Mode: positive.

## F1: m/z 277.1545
70.066  84.5 [C4H8N+]
96.045  29.2 [C5H6NO+]
113.071  21.3 [C5H9N2O+]
121.029  12.0 [C7H5O2+]
133.065  10.8 [C9H9O+]
149.059  79.8 [C9H9O2+]
157.049  16.5
160.075  17.6 [C10H10NO+]
175.112  18.6 [C12H15O+]
183.042  13.7
185.071  63.7
191.106  23.3 [C12H15O2+ loss of C3H6N2O]
202.086  18.4 [C12H12NO2+ loss of C3H9NO]
216.138  45.2 [C14H18NO+ loss of CH3NO2]
217.097  100.0 [C12H13N2O2+ loss of C3H8O]
245.091  11.9
260.127  50.5
261.028  11.2
Result: Ion formula C15H21N2O3+; adduct and structure open. Estimated probability 0.92. RT 116 s.

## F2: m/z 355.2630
59.050  25.8 [C3H7O+]
81.070  8.6 [C6H9+]
85.029  27.4 [C4H5O2+]
87.045  9.0 [C4H7O2+]
95.086  10.6 [C7H11+]
99.044  42.4 [C5H7O2+]
103.076  55.3 [C5H11O2+]
105.070  7.8 [C8H9+]
107.086  7.9 [C8H11+]
109.101  6.5 [C8H13+]
119.086  7.0 [C9H11+]
145.101  6.9 [C11H13+]
147.117  8.0 [C11H15+]
159.117  9.9 [C12H15+]
213.164  8.2 [C16H21+]
227.179  7.0
337.253  7.9 [C24H33O+ loss of H2O]
355.263  100.0 [C24H35O2+ (precursor)]
Result: Ion formula C24H35O2+; adduct and structure open. Class: Steroids and steroid derivatives. May be an in-source fragment. Estimated probability 0.99. RT 130 s.

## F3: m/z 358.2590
67.055  15.9 [C5H7+]
81.070  41.3 [C6H9+]
85.029  27.8 [C4H5O2+]
87.045  15.4 [C4H7O2+]
88.022  14.3
92.023  24.6
95.086  33.8 [C7H11+]
105.070  38.5 [C8H9+]
137.133  26.1 [C10H17+]
144.102  30.6 [C7H14NO2+]
155.143  21.6 [C10H19O+]
254.105  48.7
255.107  29.1
256.130  39.1
282.099  46.5
283.104  42.2
299.134  8.4
358.260  100.0 [C19H36NO5+ (precursor)]
Result: Level 3: CAR 12:1;O | C19H35NO5 | [M+H]+. Only the carbons, unsaturation and extra oxygens of the chain are known. RT 120 s.

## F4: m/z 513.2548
55.055  8.5 [C4H7+]
57.071  9.0 [C4H9+]
59.050  2.9
71.086  6.4 [C5H11+]
73.065  14.1 [C4H9O+]
89.060  3.3
115.076  22.4 [C6H11O2+]
238.102  3.3
250.103  3.2
276.118  6.0
292.149  3.3
320.144  29.9
352.170  25.5 [C25H22NO+]
394.166  3.1
394.217  100.0 [C28H28NO+]
395.220  9.2
420.196  17.1 [C29H26NO2+ loss of C3H8FNO]
513.253  31.2 [C32H34FN2O3+ (precursor)]
Result: C32H34FN2O3+; most likely C32H33FN2O3 as [M+H]+. No structure assigned. Estimated probability 0.92. RT 162 s.
Chance of each structure for C32H33FN2O3 [M+H]+: COC(=O)CCCCn1c(-c2ccc(F)cc2)c(-c2ccccc2)c(C(=O)Nc2ccccc2)c1C(C)C (in silico): 0.22; something else: 0.78

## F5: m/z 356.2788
59.050  5.1 [C3H7O+]
59.061  3.1
60.082  8.9 [C3H10N+]
69.070  2.8
85.029  47.0 [C4H5O2+]
99.044  100.0 [C5H7O2+]
103.076  17.5 [C5H11O2+]
104.079  4.7
109.101  3.1
119.049  12.3 [C8H7O+]
119.085  2.6
121.101  2.4
135.117  2.4
195.137  3.5
240.231  4.3
297.205  8.0
301.119  2.6
356.278  71.9 [C20H38NO4+ (precursor)]
Result: Ion formula C20H38NO4+; adduct and structure open. Estimated probability 1.00. RT 139 s.

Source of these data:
Organism or sample type: Homo sapiens
Mass spectrometer: Q-Exactive MS
Study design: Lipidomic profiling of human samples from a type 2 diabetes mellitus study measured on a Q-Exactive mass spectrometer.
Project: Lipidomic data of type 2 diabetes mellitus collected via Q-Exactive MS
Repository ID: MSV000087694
